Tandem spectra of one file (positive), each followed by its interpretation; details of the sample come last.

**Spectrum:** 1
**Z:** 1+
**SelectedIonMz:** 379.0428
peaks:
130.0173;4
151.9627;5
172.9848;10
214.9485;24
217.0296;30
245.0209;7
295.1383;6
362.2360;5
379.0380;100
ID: Unknown. It comes off at 5.6 min. Energy setting: 30.

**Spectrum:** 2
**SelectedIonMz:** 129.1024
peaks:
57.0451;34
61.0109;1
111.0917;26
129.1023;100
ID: No annotation. It comes off at 5.6 min. Energy setting: 30.

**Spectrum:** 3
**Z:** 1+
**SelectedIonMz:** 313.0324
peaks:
85.0284;4 C4H5O2+
86.0319;1
97.0286;1 C5H5O2+
130.1519;1
133.0498;8 C5H9O4+ loss of C6H5KO4
134.0529;5
145.0498;2 C6H9O4+ loss of C5H5KO4
146.0525;2
151.0867;4
313.0321;100 C11H14KO8+ precursor
ID: Likely formula C11H14O8 ([M+K]+, ion C11H14KO8+). Likely class: Organooxygen compounds. This ion alone may not settle the call. It comes off at 5.6 min. Energy setting: 30.

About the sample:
Organism or sample type: Arabidopsis thaliana
MS platform: Thermo Q Exactive HF hybrid Orbitrap
Run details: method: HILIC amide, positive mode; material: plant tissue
Data set: Arabidopsis Nit1 knockout metabolomics
